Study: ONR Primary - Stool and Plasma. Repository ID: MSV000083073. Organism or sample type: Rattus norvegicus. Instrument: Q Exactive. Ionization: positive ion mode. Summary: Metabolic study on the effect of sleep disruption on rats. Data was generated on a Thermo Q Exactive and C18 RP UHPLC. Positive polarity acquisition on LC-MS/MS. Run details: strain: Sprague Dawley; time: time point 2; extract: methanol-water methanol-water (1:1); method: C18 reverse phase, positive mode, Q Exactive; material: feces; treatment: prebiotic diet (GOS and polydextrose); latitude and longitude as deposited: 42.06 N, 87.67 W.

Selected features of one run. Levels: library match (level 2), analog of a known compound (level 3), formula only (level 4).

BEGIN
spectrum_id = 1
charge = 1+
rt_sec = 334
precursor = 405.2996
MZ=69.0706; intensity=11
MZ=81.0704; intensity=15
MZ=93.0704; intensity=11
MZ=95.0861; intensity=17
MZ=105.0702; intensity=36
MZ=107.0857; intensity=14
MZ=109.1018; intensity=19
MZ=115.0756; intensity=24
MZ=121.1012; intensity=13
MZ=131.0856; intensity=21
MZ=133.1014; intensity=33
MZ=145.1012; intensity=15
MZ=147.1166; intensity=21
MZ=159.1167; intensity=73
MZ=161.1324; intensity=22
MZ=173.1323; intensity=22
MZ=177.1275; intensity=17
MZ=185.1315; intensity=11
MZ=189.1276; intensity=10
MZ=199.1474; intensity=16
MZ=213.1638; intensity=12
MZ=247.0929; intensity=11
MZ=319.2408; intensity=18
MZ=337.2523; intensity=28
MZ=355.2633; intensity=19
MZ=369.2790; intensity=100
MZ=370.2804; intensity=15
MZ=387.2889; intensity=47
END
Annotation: Main product ions: 387.2889 C25H39O3+, 369.2790 C25H37O2+, 159.1167 C12H15+, 105.0702 C8H9+. C25H40O4, [M+H]+: COC(=O)CCC(C)C1CCC2C3CC(=O)C4CC(O)CCC4(C)C3CCC12C or an isomer (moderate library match). Class: Steroids and steroid derivatives.

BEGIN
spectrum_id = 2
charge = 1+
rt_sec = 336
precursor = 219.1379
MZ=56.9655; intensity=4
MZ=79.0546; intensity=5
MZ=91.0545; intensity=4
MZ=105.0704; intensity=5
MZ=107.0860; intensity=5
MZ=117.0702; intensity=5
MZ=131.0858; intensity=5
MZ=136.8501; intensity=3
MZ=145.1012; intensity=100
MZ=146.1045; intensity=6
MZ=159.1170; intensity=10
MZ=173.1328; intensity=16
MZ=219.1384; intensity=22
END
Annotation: Main product ions: 173.1328 C13H17+, 145.1012 C11H13+. Likely formula C14H18O2 ([M+H]+, ion C14H19O2+). Confidence 0.81.
Ranked candidates for C14H18O2 [M+H]+: 11beta,13-dihydrocostunolide, CC1=C2C(=CCC1)CCC1C(C)C(=O)OC21 0.25; not listed 0.75

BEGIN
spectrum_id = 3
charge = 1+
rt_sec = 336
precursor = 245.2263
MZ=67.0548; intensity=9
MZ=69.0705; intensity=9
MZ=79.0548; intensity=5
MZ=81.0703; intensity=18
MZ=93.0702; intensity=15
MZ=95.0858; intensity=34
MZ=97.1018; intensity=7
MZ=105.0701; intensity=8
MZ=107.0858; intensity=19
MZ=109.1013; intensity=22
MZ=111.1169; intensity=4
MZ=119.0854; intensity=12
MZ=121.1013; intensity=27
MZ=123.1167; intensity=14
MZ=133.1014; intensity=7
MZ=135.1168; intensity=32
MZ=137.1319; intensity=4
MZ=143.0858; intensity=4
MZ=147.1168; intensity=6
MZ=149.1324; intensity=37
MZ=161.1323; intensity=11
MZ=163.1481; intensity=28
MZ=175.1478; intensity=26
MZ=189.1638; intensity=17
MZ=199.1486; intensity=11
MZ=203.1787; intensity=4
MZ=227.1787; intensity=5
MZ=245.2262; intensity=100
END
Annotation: Fragment formulas: 175.1478 C13H19+, 163.1481 C12H19+, 149.1324 C11H17+, 135.1168 C10H15+, 121.1013 C9H13+, 95.0858 C7H11+. The ion is C18H29+. Confidence 1.00.

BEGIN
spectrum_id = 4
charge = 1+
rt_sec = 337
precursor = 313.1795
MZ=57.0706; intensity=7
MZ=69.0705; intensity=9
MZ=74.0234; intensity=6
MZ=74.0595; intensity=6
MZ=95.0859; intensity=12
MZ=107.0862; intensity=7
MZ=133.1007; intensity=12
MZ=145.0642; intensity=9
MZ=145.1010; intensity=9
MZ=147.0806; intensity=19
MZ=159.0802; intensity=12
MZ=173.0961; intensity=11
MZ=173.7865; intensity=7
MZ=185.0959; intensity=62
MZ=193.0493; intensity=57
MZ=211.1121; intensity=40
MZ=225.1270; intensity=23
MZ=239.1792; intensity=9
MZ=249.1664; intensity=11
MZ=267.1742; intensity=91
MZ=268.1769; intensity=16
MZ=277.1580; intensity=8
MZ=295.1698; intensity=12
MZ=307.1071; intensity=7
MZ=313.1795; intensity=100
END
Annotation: Fragments: 267.1742 C19H23O+, 225.1270 C16H17O+, 211.1121 C15H15O+, 185.0959 C13H13O+. The ion is C20H25O3+. Confidence 1.00.
Ranked candidates for C20H24O3 [M+H]+: Cc1c2c(cc3occc13)C1(C)CCCC(C)(C(=O)O)C1CC2 0.16; not listed 0.84

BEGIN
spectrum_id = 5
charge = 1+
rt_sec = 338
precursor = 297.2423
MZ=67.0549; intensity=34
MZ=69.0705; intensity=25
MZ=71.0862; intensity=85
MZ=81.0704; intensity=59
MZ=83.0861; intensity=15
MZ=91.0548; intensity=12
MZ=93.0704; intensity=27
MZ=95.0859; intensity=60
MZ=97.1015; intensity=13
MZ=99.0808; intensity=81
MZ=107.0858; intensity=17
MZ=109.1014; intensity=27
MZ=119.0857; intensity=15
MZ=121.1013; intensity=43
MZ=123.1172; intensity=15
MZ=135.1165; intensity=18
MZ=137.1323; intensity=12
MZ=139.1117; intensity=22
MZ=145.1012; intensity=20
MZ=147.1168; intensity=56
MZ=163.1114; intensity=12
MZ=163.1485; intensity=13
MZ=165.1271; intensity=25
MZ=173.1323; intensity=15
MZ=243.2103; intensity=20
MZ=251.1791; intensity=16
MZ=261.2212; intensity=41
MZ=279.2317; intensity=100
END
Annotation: Fragment formulas: 279.2317 C18H31O2+, 99.0808 C6H11O+, 71.0862 C5H11+. The ion is C18H33O3+. Confidence 1.00.

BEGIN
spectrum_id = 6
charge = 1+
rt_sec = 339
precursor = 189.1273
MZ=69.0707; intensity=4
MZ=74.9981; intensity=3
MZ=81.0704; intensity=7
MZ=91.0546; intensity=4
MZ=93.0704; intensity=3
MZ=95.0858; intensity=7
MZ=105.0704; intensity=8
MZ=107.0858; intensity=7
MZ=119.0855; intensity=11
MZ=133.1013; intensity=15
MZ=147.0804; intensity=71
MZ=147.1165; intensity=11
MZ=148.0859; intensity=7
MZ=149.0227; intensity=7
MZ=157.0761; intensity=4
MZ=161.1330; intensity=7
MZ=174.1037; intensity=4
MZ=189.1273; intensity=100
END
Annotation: Main product ions: 147.1165 C11H15+, 147.0804 C10H11O+, 133.1013 C10H13+, 119.0855 C9H11+. The ion is C13H17O+. Confidence 1.00.

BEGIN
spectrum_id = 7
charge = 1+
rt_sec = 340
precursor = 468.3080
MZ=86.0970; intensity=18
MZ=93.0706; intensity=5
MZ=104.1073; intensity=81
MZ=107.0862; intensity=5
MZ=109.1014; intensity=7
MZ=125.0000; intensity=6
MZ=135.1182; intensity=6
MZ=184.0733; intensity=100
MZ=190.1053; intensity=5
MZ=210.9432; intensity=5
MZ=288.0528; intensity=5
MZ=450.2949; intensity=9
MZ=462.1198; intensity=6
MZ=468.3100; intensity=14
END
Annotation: Peaks explained: 184.0733 C5H15NO4P+, 109.1014 C8H13+, 104.1073 C5H14NO+, 86.0970 C5H12N+. Lipid: LPC 14:0 (C22H46NO7P, [M+H]+).

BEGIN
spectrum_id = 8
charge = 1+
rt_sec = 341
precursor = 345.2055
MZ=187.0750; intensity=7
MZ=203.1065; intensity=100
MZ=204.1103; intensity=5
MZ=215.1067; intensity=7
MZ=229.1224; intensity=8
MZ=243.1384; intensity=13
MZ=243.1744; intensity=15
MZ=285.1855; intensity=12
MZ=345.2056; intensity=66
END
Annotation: Peaks explained: 285.1855 C19H25O2+, 243.1744 C17H23O+, 243.1384 C16H19O2+, 203.1065 C13H15O2+. Likely formula C21H28O4 ([M+H]+, ion C21H29O4+). Class: Prenol lipids. Confidence 0.99.
Ranked candidates for C21H28O4 [M+H]+: COC(=O)C1(C)CCCC2(C)c3cc(O)c(C(C)C)cc3C(=O)CC12 0.13; COC(=O)C1(C)CCCC2(C)c3cc(OC)c(C(C)=O)cc3CCC12 0.10; COC(=O)C1(C)CCCC2(C)c3ccc(C(C)C)cc3OC(=O)CC12 0.05; not listed 0.72

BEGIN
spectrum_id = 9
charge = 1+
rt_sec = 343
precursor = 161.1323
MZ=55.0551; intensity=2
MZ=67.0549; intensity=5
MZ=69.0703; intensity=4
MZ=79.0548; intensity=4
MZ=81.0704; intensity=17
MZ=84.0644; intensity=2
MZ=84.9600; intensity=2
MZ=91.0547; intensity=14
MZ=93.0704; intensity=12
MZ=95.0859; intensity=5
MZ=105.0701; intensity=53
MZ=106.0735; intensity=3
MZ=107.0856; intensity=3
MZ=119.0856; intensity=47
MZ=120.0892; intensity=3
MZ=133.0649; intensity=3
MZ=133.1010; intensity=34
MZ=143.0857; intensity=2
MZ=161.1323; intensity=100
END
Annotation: Peaks explained: 133.1010 C10H13+, 119.0856 C9H11+, 105.0701 C8H9+. The ion is C12H17+. Confidence 0.99.

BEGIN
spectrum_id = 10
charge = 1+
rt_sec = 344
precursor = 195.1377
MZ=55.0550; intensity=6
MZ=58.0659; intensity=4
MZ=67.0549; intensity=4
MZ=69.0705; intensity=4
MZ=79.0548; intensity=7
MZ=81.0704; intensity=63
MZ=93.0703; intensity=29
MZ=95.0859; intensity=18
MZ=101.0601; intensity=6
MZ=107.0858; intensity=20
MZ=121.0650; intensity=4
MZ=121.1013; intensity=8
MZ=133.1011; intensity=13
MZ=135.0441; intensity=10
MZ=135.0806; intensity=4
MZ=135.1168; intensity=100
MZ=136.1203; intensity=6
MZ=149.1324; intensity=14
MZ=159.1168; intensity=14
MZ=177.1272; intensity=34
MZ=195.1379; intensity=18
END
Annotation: The ion is C12H19O2+. Class: Lactones. Confidence 1.00.

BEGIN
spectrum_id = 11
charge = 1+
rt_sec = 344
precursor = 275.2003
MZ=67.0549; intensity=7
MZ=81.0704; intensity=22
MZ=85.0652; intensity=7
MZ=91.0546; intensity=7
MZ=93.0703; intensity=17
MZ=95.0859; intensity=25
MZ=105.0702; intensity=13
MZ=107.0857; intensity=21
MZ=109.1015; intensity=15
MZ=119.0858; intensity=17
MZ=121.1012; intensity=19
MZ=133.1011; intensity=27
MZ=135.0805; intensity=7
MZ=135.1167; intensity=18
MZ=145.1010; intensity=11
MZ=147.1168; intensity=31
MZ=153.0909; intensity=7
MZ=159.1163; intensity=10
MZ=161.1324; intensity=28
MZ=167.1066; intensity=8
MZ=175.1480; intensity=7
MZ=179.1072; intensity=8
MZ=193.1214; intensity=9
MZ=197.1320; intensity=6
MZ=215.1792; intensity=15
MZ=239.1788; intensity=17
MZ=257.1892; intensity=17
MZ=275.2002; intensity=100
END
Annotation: The ion is C18H27O2+. Class: Fatty Acyls. Confidence 1.00.

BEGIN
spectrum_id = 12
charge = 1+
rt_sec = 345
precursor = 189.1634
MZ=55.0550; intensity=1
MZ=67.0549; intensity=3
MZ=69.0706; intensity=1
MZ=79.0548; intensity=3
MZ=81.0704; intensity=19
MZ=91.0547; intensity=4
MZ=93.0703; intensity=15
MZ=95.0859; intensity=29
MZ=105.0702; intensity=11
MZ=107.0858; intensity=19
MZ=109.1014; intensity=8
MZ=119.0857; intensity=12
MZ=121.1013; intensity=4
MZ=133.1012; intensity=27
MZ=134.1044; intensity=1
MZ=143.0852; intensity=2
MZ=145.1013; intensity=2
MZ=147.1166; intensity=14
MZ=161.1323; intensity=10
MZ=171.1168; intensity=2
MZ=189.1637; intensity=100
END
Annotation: Main product ions: 147.1166 C11H15+, 133.1012 C10H13+, 107.0858 C8H11+, 95.0859 C7H11+, 93.0703 C7H9+, 81.0704 C6H9+. The ion is C14H21+. Confidence 1.00.

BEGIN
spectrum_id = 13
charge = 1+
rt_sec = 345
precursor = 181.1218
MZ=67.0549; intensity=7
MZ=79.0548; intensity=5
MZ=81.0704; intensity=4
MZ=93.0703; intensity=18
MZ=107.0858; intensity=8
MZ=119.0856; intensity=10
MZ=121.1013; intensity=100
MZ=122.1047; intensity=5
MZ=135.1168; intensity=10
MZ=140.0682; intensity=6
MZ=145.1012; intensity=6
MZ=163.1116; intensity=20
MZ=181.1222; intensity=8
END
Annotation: Likely formula C11H16O2 ([M+H]+, ion C11H17O2+). Confidence 0.90.

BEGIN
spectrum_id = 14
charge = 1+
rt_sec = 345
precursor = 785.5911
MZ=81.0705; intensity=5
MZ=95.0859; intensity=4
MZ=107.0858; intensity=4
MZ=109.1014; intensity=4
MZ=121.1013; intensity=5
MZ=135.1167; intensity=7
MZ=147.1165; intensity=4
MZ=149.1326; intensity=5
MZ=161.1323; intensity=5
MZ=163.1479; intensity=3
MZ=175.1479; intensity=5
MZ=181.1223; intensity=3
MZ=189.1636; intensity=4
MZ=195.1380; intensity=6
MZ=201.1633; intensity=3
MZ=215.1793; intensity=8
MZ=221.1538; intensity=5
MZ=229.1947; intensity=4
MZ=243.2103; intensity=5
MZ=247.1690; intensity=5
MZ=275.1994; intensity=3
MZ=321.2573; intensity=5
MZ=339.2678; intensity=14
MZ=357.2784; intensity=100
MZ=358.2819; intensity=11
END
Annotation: Assigned ions: 357.2784 C24H37O2+, 339.2678 C24H35O+, 215.1793 C16H23+, 135.1167 C10H15+. The ion is C48H81O8+. Class: Steroids and steroid derivatives. Confidence 1.00.
Ranked candidates for C24H40O4 [2M+H]+: Deoxycholic acid, CC(CCC(=O)O)C1CCC2C3CCC4CC(O)CCC4(C)C3CC(O)C12C 0.30; ChenoDeoxyCholic acid, CC(CCC(=O)O)C1CCC2C3C(O)CC4CC(O)CCC4(C)C3CCC12C 0.13; Hyodeoxycholic acid, CC(CCC(=O)O)C1CCC2C3CC(O)C4CC(O)CCC4(C)C3CCC12C 0.05; CC(CCC(=O)O)C1CCC2C3CCC4CC(O)CCC4(C)C3C(O)CC12C 0.04; 1beta,3alpha-Dihydroxy-5beta-cholan-24-oic Acid, CC(CCC(=O)O)C1CCC2C3CCC4CC(O)CC(O)C4(C)C3CCC12C 0.03; not listed 0.45

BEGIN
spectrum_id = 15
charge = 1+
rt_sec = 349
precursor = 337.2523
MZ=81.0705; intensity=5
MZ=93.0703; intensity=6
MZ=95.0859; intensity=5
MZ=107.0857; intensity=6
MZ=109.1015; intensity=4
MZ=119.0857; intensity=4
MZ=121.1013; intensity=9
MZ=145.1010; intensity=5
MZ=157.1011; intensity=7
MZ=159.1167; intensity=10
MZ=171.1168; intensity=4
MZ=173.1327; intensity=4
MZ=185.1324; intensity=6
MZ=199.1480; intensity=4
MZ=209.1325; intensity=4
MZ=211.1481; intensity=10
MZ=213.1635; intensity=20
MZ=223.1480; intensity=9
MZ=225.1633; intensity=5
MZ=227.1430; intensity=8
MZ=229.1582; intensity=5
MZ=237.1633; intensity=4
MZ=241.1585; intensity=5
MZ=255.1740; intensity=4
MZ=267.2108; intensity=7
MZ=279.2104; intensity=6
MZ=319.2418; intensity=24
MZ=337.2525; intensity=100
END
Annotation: Fragment formulas: 319.2418 C24H31+, 213.1635 C16H21+, 211.1481 C16H19+, 159.1167 C12H15+. The ion is C24H33O+. Confidence 0.99.

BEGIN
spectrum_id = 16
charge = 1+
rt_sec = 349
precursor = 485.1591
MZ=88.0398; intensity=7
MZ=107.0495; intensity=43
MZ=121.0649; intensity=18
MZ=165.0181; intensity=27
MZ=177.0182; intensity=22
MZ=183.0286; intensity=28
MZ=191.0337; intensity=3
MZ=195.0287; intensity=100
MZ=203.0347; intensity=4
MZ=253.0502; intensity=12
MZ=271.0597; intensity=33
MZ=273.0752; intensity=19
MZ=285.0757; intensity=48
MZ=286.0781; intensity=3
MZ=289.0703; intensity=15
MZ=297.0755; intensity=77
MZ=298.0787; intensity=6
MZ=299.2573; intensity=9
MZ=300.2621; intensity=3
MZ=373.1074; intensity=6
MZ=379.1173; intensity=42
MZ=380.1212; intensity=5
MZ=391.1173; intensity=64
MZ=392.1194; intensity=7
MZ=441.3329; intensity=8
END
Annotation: Main product ions: 297.0755 C17H13O5+, 195.0287 C9H7O5+. Likely formula C29H24O7 ([M+H]+, ion C29H25O7+). Class: Diarylheptanoids. Confidence 0.99.

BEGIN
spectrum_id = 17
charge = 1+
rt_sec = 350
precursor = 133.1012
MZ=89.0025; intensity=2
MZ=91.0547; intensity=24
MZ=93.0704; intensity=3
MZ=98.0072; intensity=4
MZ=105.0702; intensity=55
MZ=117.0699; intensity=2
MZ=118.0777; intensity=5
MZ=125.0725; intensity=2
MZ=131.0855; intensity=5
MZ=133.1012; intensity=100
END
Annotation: The ion is C10H13+. Confidence 1.00.

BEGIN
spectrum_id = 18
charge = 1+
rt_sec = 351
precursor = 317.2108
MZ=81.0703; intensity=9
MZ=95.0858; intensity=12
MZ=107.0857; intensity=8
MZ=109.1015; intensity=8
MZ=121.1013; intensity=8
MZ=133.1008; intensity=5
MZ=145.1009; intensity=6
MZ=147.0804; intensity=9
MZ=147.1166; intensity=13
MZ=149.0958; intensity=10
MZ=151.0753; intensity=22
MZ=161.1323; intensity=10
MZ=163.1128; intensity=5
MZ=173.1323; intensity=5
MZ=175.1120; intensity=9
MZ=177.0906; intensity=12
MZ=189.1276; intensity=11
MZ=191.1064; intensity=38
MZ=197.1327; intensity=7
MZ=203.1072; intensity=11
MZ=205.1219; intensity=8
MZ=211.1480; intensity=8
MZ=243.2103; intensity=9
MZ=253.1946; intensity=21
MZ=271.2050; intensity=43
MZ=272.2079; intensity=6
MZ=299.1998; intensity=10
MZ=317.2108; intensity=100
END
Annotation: Fragments: 271.2050 C19H27O+, 253.1946 C19H25+, 191.1064 C12H15O2+, 177.0906 C11H13O2+, 151.0753 C9H11O2+, 147.1166 C11H15+. Likely formula C20H28O3 ([M+H]+, ion C20H29O3+). Class: Prenol lipids. Confidence 0.86.
Ranked candidates for C20H28O3 [M+H]+: C=CC1(C)CCC2=C(CCC3C(C)(C(=O)O)CCCC23C)C1=O 0.05; 7-oxo-13-epi-pimara-8,15-dien-18-oic acid, C=CC1(C)CCC2=C(C1)C(=O)CC1C(C)(C(=O)O)CCCC21C 0.05; C=C1C(=O)C23CCC4C(C)(C(=O)O)CCCC4(C)C2CCC1C3 0.04; CC(C)C1=CCC2C(=CCC3C(C)(C(=O)O)CCCC23C)C1=O 0.03; not listed 0.83

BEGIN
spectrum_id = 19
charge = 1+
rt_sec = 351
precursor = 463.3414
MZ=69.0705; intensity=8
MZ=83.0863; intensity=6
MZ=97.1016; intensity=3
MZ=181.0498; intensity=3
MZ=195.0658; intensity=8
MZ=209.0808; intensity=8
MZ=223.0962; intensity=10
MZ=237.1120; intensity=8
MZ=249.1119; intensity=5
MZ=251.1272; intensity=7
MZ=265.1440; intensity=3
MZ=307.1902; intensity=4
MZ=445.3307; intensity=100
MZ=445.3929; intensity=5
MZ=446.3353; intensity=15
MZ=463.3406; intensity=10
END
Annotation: Fragment formulas: 445.3307 C28H45O4+, 223.0962 C12H15O4+, 195.0658 C10H11O4+. Best ion formula, uncertain: C28H47O5+. Confidence 0.66.

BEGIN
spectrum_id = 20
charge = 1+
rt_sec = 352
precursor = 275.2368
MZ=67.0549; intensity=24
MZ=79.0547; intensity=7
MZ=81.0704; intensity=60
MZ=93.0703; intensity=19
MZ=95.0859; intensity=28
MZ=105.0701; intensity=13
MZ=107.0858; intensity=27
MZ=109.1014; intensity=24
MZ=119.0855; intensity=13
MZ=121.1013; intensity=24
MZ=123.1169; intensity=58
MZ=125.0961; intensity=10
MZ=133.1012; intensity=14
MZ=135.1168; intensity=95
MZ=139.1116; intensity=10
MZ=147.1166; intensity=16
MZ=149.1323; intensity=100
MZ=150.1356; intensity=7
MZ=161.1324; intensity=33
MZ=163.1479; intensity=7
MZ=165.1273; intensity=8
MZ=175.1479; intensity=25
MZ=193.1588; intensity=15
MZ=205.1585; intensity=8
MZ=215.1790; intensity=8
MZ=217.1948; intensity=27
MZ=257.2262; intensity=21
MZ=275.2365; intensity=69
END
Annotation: The ion is C19H31O+. Confidence 1.00.

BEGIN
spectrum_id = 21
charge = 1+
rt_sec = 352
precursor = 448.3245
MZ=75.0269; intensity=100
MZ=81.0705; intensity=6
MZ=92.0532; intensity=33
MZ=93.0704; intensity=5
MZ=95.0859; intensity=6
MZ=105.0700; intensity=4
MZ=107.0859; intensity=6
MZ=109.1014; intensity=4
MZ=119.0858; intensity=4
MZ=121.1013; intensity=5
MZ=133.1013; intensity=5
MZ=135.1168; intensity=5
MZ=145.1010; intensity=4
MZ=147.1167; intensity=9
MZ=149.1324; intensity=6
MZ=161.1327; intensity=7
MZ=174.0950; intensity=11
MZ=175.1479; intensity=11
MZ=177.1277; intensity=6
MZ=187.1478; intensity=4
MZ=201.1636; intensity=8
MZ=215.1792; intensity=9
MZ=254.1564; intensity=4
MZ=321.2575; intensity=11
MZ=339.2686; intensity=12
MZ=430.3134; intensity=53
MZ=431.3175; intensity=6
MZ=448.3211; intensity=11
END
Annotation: Fragment formulas: 430.3134 C27H44NOS+, 75.0269 C3H7S+. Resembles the [M+H-H2O]+ spectrum of Met-CDCA (CSCCC(NC(=O)CCC(C)C1CCC2C3C(O)CC4CC(O)CCC4(C)C3CCC12C)C(=O)O, m/z 506.3299); the precursor differs by -C2H2O2. (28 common, 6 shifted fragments) That gives C27H46NO2S+. The scaffold is a hypothesis.

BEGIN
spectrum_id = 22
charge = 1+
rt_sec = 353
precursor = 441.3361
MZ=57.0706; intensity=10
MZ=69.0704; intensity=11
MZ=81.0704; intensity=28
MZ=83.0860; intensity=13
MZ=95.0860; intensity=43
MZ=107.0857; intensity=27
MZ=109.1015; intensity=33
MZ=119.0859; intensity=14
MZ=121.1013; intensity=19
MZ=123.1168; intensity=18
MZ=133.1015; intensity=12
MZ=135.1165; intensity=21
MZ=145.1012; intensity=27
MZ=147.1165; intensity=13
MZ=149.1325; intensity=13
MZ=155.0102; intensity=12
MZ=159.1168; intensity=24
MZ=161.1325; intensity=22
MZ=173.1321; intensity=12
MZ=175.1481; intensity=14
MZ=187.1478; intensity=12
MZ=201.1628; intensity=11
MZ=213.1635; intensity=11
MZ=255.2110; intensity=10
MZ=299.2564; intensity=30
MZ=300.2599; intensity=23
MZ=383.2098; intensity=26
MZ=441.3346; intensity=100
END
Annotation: Main product ions: 145.1012 C11H13+, 109.1015 C8H13+, 95.0860 C7H11+, 81.0704 C6H9+. The ion is C29H45O3+. Confidence 0.96.
